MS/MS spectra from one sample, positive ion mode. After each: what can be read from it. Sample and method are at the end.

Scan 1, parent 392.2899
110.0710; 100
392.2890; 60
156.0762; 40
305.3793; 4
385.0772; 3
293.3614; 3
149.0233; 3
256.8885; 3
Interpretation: Tentative composition C22H38N3O3+. Class: Carboxylic acids and derivatives. Confidence 0.72. RT = 395 s

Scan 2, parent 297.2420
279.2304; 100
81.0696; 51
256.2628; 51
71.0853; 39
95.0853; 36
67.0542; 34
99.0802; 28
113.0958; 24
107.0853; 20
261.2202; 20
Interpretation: Peaks explained: 279.2304 C18H31O2+, 81.0696 C6H9+, 71.0853 C5H11+. Ion formula C18H33O3+; adduct and structure open. Confidence 1.00. RT = 398 s

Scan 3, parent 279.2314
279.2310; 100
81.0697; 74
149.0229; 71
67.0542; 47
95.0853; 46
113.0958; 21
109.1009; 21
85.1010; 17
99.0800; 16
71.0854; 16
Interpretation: Peaks explained: 95.0853 C7H11+, 81.0697 C6H9+, 67.0542 C5H7+. Ion formula C18H31O2+; adduct and structure open. Class: Fatty Acyls. Confidence 1.00. RT = 398 s

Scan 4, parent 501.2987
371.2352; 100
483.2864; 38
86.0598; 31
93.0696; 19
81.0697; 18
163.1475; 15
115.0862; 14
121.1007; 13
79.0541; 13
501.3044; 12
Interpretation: Fragment formulas: 483.2864 C25H43N2O5S+, 371.2352 C19H35N2O3S+. Tentative composition C25H45N2O6S+. Confidence 0.69. RT = 400 s.
Chance of each structure for C25H44N2O6S [M+H]+: 11% CCCCCC=CCC=CCC(O)CC(=O)SCCNC(=O)CCNC(=O)C(O)C(C)(C)CO (in silico) | 89% not listed

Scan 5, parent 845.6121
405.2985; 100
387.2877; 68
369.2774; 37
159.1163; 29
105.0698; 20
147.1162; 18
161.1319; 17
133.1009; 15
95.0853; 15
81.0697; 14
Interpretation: Peaks explained: 405.2985 C25H41O4+, 387.2877 C25H39O3+. Ion formula C50H85O10+; adduct and structure open. Class: Steroids and steroid derivatives. Confidence 0.97. RT = 400 s

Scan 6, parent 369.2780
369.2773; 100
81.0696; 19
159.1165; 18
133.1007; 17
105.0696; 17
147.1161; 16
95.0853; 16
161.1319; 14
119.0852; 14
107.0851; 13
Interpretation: Fragments: 159.1165 C12H15+, 133.1007 C10H13+, 81.0696 C6H9+. Ion formula C25H37O2+; adduct and structure open. Class: Steroids and steroid derivatives. Confidence 1.00. Co-elutes with scan 5, which gives this ion as a fragment: possibly formed in the source. RT = 402 s

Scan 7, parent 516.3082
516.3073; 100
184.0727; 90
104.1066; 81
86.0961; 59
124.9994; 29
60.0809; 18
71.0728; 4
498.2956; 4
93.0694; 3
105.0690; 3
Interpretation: [M+H]+ of LPC 18:4, C26H46NO7P (rule-based lipid annotation). Double-bond position and branching are not determined. RT = 403 s

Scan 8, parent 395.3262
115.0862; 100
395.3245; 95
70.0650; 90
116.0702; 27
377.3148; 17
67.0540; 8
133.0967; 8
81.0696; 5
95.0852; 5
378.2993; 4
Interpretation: Peaks explained: 377.3148 C23H41N2O2+, 116.0702 C5H10NO2+, 115.0862 C5H11N2O+, 70.0650 C4H8N+. Likely formula C23H42N2O3 ([M+H]+, ion C23H43N2O3+). Class: Carboxylic acids and derivatives. Confidence 0.98. RT = 405 s

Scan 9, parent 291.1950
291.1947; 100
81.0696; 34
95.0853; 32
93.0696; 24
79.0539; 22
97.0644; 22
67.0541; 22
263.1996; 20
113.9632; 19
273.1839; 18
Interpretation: Peaks explained: 97.0644 C6H9O+, 95.0853 C7H11+, 93.0696 C7H9+, 81.0696 C6H9+, 79.0539 C6H7+, 67.0541 C5H7+. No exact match. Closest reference: FA 18:4 ([M+H]+ 277.2162), shifted by +13.9793 (+O -H2). Ion C18H27O3+, neutral C18H26O3. Reads as CH2 oxidized to a carbonyl. Treat the relationship as a lead only. RT = 405 s

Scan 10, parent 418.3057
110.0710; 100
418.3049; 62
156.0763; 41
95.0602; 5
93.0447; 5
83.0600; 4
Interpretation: Fragment formulas: 156.0763 C6H10N3O2+, 110.0710 C5H8N3+, 95.0602 C5H7N2+. Likely formula C24H39N3O3 ([M+H]+, ion C24H40N3O3+). Class: Carboxylic acids and derivatives. Confidence 0.99. RT = 406 s

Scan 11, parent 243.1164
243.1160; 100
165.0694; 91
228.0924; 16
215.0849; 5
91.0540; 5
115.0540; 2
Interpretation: Peaks explained: 215.0849 C17H11+, 165.0694 C13H9+, 91.0540 C7H7+. Ion formula C19H15+; adduct and structure open. Class: Triphenyl compounds. Confidence 1.00. RT = 406 s

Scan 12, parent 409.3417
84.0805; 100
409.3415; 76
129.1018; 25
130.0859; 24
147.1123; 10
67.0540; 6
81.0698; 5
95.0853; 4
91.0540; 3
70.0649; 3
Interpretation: Fragment formulas: 130.0859 C6H12NO2+, 129.1018 C6H13N2O+, 84.0805 C5H10N+. Likely formula C24H44N2O3 ([M+H]+, ion C24H45N2O3+). Class: Carboxylic acids and derivatives. Confidence 0.98. RT = 406 s

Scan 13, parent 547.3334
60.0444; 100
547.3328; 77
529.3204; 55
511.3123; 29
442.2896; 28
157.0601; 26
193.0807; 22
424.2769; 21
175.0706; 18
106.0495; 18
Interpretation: Main product ions: 529.3204 C25H45N4O8+, 511.3123 C25H43N4O7+, 60.0444 C2H6NO+. Likely formula C25H46N4O9 ([M+H]+, ion C25H47N4O9+). Class: Polypeptides. Confidence 0.95. RT = 407 s.
Chance of each structure for C25H46N4O9 [M+H]+: 16% CCCCCCCCCCCCCC(=O)NCC(=O)NC(CO)C(=O)NC(CO)C(=O)NC(CO)C(=O)O (in silico) | 84% not listed

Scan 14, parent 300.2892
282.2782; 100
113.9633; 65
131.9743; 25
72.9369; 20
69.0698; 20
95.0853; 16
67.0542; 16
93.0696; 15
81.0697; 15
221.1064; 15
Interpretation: Main product ions: 282.2782 C18H36NO+, 95.0853 C7H11+, 93.0696 C7H9+, 81.0697 C6H9+, 69.0698 C5H9+, 67.0542 C5H7+. Ion formula C18H38NO2+; adduct and structure open. Confidence 1.00. RT = 408 s

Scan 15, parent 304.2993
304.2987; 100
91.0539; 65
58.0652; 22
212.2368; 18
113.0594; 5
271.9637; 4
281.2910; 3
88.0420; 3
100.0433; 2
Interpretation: Main product ions: 212.2368 C14H30N+, 91.0539 C7H7+, 58.0652 C3H8N+. Benzododecinium, CCCCCCCCCCCC[N+](C)(C)Cc1ccccc1 or a close isomer (C21H38N, [M]+). Class: Benzene and substituted derivatives. Confidence 0.96. RT = 411 s.
Chance of each structure for C21H38N [M]+: 96% Benzododecinium, CCCCCCCCCCCC[N+](C)(C)Cc1ccccc1 | 4% not listed

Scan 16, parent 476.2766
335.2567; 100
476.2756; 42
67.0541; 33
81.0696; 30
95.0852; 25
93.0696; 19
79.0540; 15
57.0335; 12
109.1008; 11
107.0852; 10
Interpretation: Fragment formulas: 335.2567 C21H35O3+, 81.0696 C6H9+, 67.0541 C5H7+. LPE 18:3, C23H42NO7P, [M+H]+; lysophosphatidylethanolamine by its class-specific fragments. RT = 412 s

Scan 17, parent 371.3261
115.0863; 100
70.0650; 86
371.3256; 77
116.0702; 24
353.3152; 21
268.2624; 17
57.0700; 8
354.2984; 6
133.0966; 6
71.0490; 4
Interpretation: Fragment formulas: 133.0966 C5H13N2O2+, 116.0702 C5H10NO2+, 115.0863 C5H11N2O+, 71.0490 C4H7O+, 70.0650 C4H8N+, 57.0700 C4H9+. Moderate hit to Ornithine-C16:0, C(CCCCCCCC)CCCCCCC(=O)NC(CCCN)C(=O)O; C21H42N2O3 as [M+H]+. The formula is firmer than the structure. The spectrum does not place double bonds or branches. RT = 413 s

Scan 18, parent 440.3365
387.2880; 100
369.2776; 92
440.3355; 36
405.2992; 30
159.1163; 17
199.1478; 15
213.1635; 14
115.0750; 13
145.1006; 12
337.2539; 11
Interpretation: Assigned ions: 387.2880 C25H39O3+, 369.2776 C25H37O2+. Cholic Acid, Methyl Ester, COC(=O)CCC(C)C1CCC2C3C(O)CC4CC(O)CCC4(C)C3CC(O)C12C or a close isomer (C25H42O5, [M+NH4]+). Class: Steroids and steroid derivatives. Confidence 0.92. RT = 413 s.
Chance of each structure for C25H42O5 [M+NH4]+: 28% Cholic Acid, Methyl Ester, COC(=O)CCC(C)C1CCC2C3C(O)CC4CC(O)CCC4(C)C3CC(O)C12C | 6% CC(CC(C)C1CCC2C3C(O)CC4CC(O)CCC4(C)C3CC(O)C12C)C(=O)O | 3% COC(=O)CCC(C)C1CC(O)C2C3C(O)CC4CC(O)CCC4(C)C3CCC12C | 63% not listed

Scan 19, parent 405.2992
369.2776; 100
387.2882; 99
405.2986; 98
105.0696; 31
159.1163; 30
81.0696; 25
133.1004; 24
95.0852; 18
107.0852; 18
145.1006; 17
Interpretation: Main product ions: 387.2882 C25H39O3+, 369.2776 C25H37O2+. Ion formula C25H41O4+; adduct and structure open. Class: Steroids and steroid derivatives. Confidence 1.00. RT = 414 s

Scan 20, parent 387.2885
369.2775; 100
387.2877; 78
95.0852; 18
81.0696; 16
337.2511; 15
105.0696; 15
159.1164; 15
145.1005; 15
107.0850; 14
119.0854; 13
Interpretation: Main product ions: 369.2775 C25H37O2+, 95.0852 C7H11+. Ion formula C25H39O3+; adduct and structure open. Class: Steroids and steroid derivatives. Confidence 1.00. Co-elutes with scan 18, which gives this ion as a fragment: possibly formed in the source. RT = 414 s

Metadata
Organism: Mus musculus
Instrument: Q Exactive
Title: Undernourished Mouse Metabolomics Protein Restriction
